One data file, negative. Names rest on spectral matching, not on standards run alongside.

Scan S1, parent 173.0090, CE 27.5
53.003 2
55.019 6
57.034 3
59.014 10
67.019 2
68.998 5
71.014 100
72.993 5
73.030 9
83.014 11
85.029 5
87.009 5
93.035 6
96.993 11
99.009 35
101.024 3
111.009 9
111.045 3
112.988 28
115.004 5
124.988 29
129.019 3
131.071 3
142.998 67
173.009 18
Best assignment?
Putatively Dehydroascorbic acid (C6H6O6, [M-H]-): O=C1OC(C(O)CO)C(=O)C1=O Isomers are not excluded.
Peak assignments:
- 173.009 C6H5O6- precursor
- 142.998 C5H3O5- (CH2O lost)
- 129.019 C5H5O4- (CO2 lost)
- 115.004 C4H3O4- (C2H2O2 lost)
- 112.988 C4HO4- from *C1OC(=O)C(=O)C1=O
- 111.009 C5H3O3- (CH2O3 lost)
- 99.009 C4H3O3- (C2H2O3 lost)
- 96.993 C4HO3- (C2H4O3 lost)
- 87.009 C3H3O3- (C3H2O3 lost)
- 85.029 C4H5O2- (C2O4 lost)
- 83.014 C4H3O2- (C2H2O4 lost)
- 73.030 C3H5O2- (C3O4 lost)
- 72.993 C2HO3-
- 71.014 C3H3O2-
- 68.998 C3HO2-
- 67.019 C4H3O-
- 59.014 C2H3O2- acetate or sugar cross-ring ion
- 57.034 C3H5O-
- 55.019 C3H3O-
- 53.003 C3HO-

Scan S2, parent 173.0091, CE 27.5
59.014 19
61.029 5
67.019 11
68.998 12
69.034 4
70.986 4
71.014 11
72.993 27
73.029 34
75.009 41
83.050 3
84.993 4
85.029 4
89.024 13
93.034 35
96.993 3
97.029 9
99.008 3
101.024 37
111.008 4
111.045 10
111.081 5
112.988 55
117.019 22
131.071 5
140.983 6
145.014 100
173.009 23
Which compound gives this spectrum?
Ion formula C6H5O6-; adduct and structure open.
Peak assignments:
- 173.009 C6H5O6- precursor
- 145.014 C5H5O5- (CO lost)
- 117.019 C4H5O4- (C2O2 lost)
- 112.988 C4HO4- (C2H4O2 lost)
- 111.008 C5H3O3- (CH2O3 lost)
- 101.024 C4H5O3- (C2O3 lost)
- 89.024 C3H5O3- (C3O3 lost)
- 85.029 C4H5O2- (C2O4 lost)
- 84.993 C3HO3- (C3H4O3 lost)
- 75.009 C2H3O3- (C4H2O3 lost)
- 73.029 C3H5O2- (C3O4 lost)
- 72.993 C2HO3-
- 71.014 C3H3O2-
- 68.998 C3HO2-
- 67.019 C4H3O-
- 59.014 C2H3O2-

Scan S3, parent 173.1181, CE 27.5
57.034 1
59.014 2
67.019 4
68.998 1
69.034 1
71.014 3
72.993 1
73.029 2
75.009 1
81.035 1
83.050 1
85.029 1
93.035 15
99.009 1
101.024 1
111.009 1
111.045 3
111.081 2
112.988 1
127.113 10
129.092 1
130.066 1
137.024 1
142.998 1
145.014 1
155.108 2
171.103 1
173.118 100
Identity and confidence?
Ion formula C9H17O3-; adduct and structure open.
Peak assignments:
- 173.118 C9H17O3- precursor
- 155.108 C9H15O2- (H2O lost)
- 127.113 C8H15O- (CH2O2 lost)
- 111.081 C7H11O- (C2H6O2 lost)
- 111.045 C6H7O2- (C3H10O lost)
- 93.035 C6H5O- (C3H12O2 lost)
- 85.029 C4H5O2- (C5H12O lost)
- 83.050 C5H7O- (C4H10O2 lost)
- 75.009 C2H3O3- (C7H14 lost)
- 73.029 C3H5O2-
- 72.993 C2HO3-
- 71.014 C3H3O2-
- 69.034 C4H5O-
- 68.998 C3HO2-
- 67.019 C4H3O-
- 59.014 C2H3O2-

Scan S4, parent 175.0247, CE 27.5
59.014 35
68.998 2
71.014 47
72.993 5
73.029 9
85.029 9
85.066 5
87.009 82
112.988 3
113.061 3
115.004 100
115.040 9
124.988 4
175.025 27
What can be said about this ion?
[M-H]-, C6H8O6, O=C1OC(C(O)CO)C(O)=C1O, Ascorbic acid [level 2] Could also be OCC(O)c1oc(O)c(O)c1O.
Peak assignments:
- 175.025 C6H7O6- precursor
- 115.004 C4H3O4- (C2H4O2 lost)
- 112.988 C4HO4- (C2H6O2 lost)
- 87.009 C3H3O3- (C3H4O3 lost)
- 85.029 C4H5O2- (C2H2O4 lost)
- 73.029 C3H5O2-
- 72.993 C2HO3-
- 71.014 C3H3O2-
- 59.014 C2H3O2-

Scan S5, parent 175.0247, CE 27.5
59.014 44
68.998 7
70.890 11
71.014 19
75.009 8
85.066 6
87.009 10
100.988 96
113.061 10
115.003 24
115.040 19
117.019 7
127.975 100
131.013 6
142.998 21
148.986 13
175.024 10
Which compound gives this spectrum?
Ion formula C6H7O6-; adduct and structure open.
Peak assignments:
- 175.024 C6H7O6- precursor
- 142.998 C5H3O5- (CH4O lost)
- 127.975 C4O5-•
- 117.019 C4H5O4- (C2H2O2 lost)
- 115.003 C4H3O4- (C2H4O2 lost)
- 100.988 C3HO4- (C3H6O2 lost)
- 87.009 C3H3O3- (C3H4O3 lost)
- 75.009 C2H3O3-
- 71.014 C3H3O2-
- 68.998 C3HO2-
- 59.014 C2H3O2-

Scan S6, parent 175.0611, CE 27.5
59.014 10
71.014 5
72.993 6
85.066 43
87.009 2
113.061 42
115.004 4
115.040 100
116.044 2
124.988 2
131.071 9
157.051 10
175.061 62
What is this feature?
[M-H]-, C7H12O5, CC(C)C(O)(CC(=O)O)C(=O)O, 2-Isopropylmalic acid [level 2] No standard was run, so an isomer is possible.
Peak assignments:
- 175.061 C7H11O5- precursor
- 157.051 C7H9O4- (H2O lost)
- 131.071 C6H11O3- (CO2 lost)
- 115.040 C5H7O3- from *C(O)(C(=O)O)C(C)C
- 113.061 C6H9O2- (CH2O3 lost)
- 85.066 C5H9O- (C2H2O4 lost)
- 59.014 C2H3O2- acetate or sugar cross-ring ion

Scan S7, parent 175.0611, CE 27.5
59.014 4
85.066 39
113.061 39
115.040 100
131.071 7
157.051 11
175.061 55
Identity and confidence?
C7H12O5, seen as [M-H]-. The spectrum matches 2-Isopropylmalic acid, CC(C)C(O)(CC(=O)O)C(=O)O (MSI level 2). Class: Lipids and lipid-like molecules > Fatty Acyls.
Peak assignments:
- 175.061 C7H11O5- precursor
- 157.051 C7H9O4- (H2O lost)
- 131.071 C6H11O3- (CO2 lost)
- 115.040 C5H7O3- from *C(O)(C(=O)O)C(C)C
- 113.061 C6H9O2- (CH2O3 lost)
- 85.066 C5H9O- (C2H2O4 lost)
- 59.014 C2H3O2- acetate or sugar cross-ring ion

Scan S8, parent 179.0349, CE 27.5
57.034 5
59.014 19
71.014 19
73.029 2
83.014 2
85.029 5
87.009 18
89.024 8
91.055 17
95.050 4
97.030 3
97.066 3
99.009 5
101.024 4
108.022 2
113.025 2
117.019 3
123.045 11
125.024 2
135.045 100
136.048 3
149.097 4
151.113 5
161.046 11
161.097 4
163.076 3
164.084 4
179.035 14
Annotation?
Ion formula C9H7O4-; adduct and structure open.
Peak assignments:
- 179.035 C9H7O4- precursor
- 135.045 C8H7O2- (CO2 lost)
- 123.045 C7H7O2- (C2O2 lost)
- 99.009 C4H3O3- (C5H4O lost)
- 91.055 C7H7- (C2O4 lost)
- 87.009 C3H3O3- (C6H4O lost)
- 71.014 C3H3O2-
- 59.014 C2H3O2-

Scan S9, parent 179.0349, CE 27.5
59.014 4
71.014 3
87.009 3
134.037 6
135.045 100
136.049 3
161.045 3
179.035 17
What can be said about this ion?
Ion formula C9H7O4-; adduct and structure open. Class: Cinnamic acids and derivatives.
Peak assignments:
- 179.035 C9H7O4- precursor
- 135.045 C8H7O2- (CO2 lost)

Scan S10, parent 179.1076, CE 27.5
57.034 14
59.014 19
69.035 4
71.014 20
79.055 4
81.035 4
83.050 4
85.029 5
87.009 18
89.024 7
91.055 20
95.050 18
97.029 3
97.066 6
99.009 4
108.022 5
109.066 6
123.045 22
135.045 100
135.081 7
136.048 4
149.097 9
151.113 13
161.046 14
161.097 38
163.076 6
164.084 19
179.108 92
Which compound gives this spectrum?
Ion formula C11H15O2-; adduct and structure open.
Peak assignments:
- 179.108 C11H15O2- precursor
- 164.084 C10H12O2-•
- 163.076 C10H11O2- (CH4 lost)
- 161.097 C11H13O- (H2O lost)
- 151.113 C10H15O- (CO lost)
- 149.097 C10H13O- (CH2O lost)
- 135.081 C9H11O- (C2H4O lost)
- 135.045 C8H7O2- (C3H8 lost)
- 123.045 C7H7O2- (C4H8 lost)
- 109.066 C7H9O- (C4H6O lost)
- 97.066 C6H9O- (C5H6O lost)
- 95.050 C6H7O- (C5H8O lost)
- 91.055 C7H7- (C4H8O2 lost)
- 85.029 C4H5O2- (C7H10 lost)
- 81.035 C5H5O- (C6H10O lost)
- 79.055 C6H7-
- 71.014 C3H3O2-
- 59.014 C2H3O2-
- 57.034 C3H5O-

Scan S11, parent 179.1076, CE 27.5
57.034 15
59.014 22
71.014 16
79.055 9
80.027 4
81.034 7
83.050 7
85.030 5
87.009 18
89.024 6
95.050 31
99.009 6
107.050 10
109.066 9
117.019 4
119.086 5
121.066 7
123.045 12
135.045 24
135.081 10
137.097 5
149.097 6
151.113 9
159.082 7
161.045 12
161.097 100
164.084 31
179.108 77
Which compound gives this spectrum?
Ion formula C11H15O2-; adduct and structure open.
Peak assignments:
- 179.108 C11H15O2- precursor
- 164.084 C10H12O2-•
- 161.097 C11H13O- (H2O lost)
- 151.113 C10H15O- (CO lost)
- 149.097 C10H13O- (CH2O lost)
- 137.097 C9H13O- (C2H2O lost)
- 135.081 C9H11O- (C2H4O lost)
- 135.045 C8H7O2- (C3H8 lost)
- 123.045 C7H7O2- (C4H8 lost)
- 121.066 C8H9O- (C3H6O lost)
- 119.086 C9H11- (C2H4O2 lost)
- 109.066 C7H9O- (C4H6O lost)
- 107.050 C7H7O- (C4H8O lost)
- 95.050 C6H7O- (C5H8O lost)
- 85.030 C4H5O2- (C7H10 lost)
- 83.050 C5H7O- (C6H8O lost)
- 81.034 C5H5O- (C6H10O lost)
- 79.055 C6H7-
- 71.014 C3H3O2-
- 59.014 C2H3O2-
- 57.034 C3H5O-

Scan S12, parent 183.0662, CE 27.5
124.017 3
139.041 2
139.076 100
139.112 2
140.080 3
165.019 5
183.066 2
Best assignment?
Likely formula C9H12O4 ([M-H]-, ion C9H11O4-).
Structure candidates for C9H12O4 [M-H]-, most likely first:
- bicyclo[2.2.1]heptane-2,3-dicarboxylic acid, O=C(O)C1C2CCC(C2)C1C(=O)O: 0.07
- 4-methylidene-5-oxo-2-propyloxolane-3-carboxylic acid, C=C1C(=O)OC(CCC)C1C(=O)O: 0.04
- not listed: 0.89
Peak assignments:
- 183.066 C9H11O4- precursor
- 139.076 C8H11O2- (CO2 lost)

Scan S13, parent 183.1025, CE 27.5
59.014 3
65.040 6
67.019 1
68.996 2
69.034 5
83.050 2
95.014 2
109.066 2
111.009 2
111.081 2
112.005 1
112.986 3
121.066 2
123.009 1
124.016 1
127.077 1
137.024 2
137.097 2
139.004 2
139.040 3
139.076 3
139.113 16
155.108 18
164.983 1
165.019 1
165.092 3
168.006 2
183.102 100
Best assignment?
Ion formula C10H15O3-; adduct and structure open.
Peak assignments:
- 183.102 C10H15O3- precursor
- 165.092 C10H13O2- (H2O lost)
- 155.108 C9H15O2- (CO lost)
- 139.113 C9H15O- (CO2 lost)
- 139.076 C8H11O2- (C2H4O lost)
- 139.040 C7H7O3- (C3H8 lost)
- 137.097 C9H13O- (CH2O2 lost)
- 127.077 C7H11O2- (C3H4O lost)
- 121.066 C8H9O- (C2H6O2 lost)
- 111.081 C7H11O- (C3H4O2 lost)
- 111.009 C5H3O3- (C5H12 lost)
- 109.066 C7H9O- (C3H6O2 lost)
- 95.014 C5H3O2- (C5H12O lost)
- 83.050 C5H7O-
- 69.034 C4H5O-
- 67.019 C4H3O-
- 65.040 C5H5-
- 59.014 C2H3O2-

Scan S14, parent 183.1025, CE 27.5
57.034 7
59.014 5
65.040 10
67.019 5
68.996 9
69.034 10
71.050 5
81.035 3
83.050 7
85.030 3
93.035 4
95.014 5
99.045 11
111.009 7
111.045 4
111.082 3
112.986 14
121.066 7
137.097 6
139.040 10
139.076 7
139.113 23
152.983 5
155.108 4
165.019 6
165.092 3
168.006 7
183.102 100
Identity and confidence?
Ion formula C10H15O3-; adduct and structure open.
Peak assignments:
- 183.102 C10H15O3- precursor
- 165.092 C10H13O2- (H2O lost)
- 155.108 C9H15O2- (CO lost)
- 139.113 C9H15O- (CO2 lost)
- 139.076 C8H11O2- (C2H4O lost)
- 139.040 C7H7O3- (C3H8 lost)
- 137.097 C9H13O- (CH2O2 lost)
- 121.066 C8H9O- (C2H6O2 lost)
- 111.082 C7H11O- (C3H4O2 lost)
- 111.045 C6H7O2- (C4H8O lost)
- 111.009 C5H3O3- (C5H12 lost)
- 99.045 C5H7O2- (C5H8O lost)
- 95.014 C5H3O2- (C5H12O lost)
- 93.035 C6H5O- (C4H10O2 lost)
- 85.030 C4H5O2- (C6H10O lost)
- 83.050 C5H7O-
- 81.035 C5H5O-
- 71.050 C4H7O-
- 69.034 C4H5O-
- 67.019 C4H3O-
- 65.040 C5H5-
- 59.014 C2H3O2-
- 57.034 C3H5O-

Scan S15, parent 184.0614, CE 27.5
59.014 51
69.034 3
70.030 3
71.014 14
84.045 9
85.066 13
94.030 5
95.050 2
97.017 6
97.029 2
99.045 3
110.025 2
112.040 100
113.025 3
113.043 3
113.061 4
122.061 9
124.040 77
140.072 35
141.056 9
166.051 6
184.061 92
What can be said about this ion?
Ion formula C8H10NO4-; adduct and structure open.
Peak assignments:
- 184.061 C8H10NO4- precursor
- 166.051 C8H8NO3- (H2O lost)
- 141.056 C7H9O3- (HNCO lost)
- 140.072 C7H10NO2- (CO2 lost)
- 124.040 C6H6NO2- (C2H4O2 lost)
- 122.061 C7H8NO- (CH2O3 lost)
- 112.040 C5H6NO2- (C3H4O2 lost)
- 94.030 C5H4NO- (C3H6O3 lost)
- 85.066 C5H9O- (C3HNO3 lost)
- 84.045 C4H6NO-
- 71.014 C3H3O2-
- 59.014 C2H3O2-

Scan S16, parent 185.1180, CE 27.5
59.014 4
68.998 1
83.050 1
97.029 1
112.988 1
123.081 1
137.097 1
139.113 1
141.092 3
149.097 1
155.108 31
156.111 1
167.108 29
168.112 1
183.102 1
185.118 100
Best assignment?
Ion formula C10H17O3-; adduct and structure open.
Peak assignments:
- 185.118 C10H17O3- precursor
- 167.108 C10H15O2- (H2O lost)
- 155.108 C9H15O2- (CH2O lost)
- 149.097 C10H13O- (2 H2O lost)
- 141.092 C8H13O2- (C2H4O lost)
- 139.113 C9H15O- (CH2O2 lost)
- 59.014 C2H3O2-

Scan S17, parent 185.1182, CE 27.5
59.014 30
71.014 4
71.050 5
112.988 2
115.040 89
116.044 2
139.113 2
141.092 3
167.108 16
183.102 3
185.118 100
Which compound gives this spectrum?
Ion formula C10H17O3-; adduct and structure open.
Peak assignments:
- 185.118 C10H17O3- precursor
- 167.108 C10H15O2- (H2O lost)
- 115.040 C5H7O3- (C5H10 lost)
- 71.050 C4H7O-
- 71.014 C3H3O2-
- 59.014 C2H3O2-

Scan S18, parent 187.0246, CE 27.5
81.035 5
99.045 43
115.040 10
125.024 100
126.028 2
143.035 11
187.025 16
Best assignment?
Likely formula C7H8O6 ([M-H]-, ion C7H7O6-).
Peak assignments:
- 187.025 C7H7O6- precursor
- 143.035 C6H7O4- (CO2 lost)
- 125.024 C6H5O3- (CH2O3 lost)
- 115.040 C5H7O3- (C2O3 lost)
- 99.045 C5H7O2- (C2O4 lost)
- 81.035 C5H5O-

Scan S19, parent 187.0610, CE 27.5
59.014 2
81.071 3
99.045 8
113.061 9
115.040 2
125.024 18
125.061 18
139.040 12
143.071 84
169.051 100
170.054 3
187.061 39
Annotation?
Likely formula C8H12O5 ([M-H]-, ion C8H11O5-).
Peak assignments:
- 187.061 C8H11O5- precursor
- 169.051 C8H9O4- (H2O lost)
- 143.071 C7H11O3- (CO2 lost)
- 139.040 C7H7O3- (CH4O2 lost)
- 125.061 C7H9O2- (CH2O3 lost)
- 125.024 C6H5O3- (C2H6O2 lost)
- 113.061 C6H9O2- (C2H2O3 lost)
- 99.045 C5H7O2- (C3H4O3 lost)

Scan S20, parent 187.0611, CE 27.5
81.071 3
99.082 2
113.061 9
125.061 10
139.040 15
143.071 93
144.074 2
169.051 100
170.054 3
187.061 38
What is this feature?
Likely formula C8H12O5 ([M-H]-, ion C8H11O5-).
Peak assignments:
- 187.061 C8H11O5- precursor
- 169.051 C8H9O4- (H2O lost)
- 143.071 C7H11O3- (CO2 lost)
- 139.040 C7H7O3- (CH4O2 lost)
- 125.061 C7H9O2- (CH2O3 lost)
- 113.061 C6H9O2- (C2H2O3 lost)

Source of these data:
Source given for the study: Solanum nigrum
Acquired on: Q Exactive
Study: Reference metabolome of Solanum nigrum, several tissues, redundant spectra removed
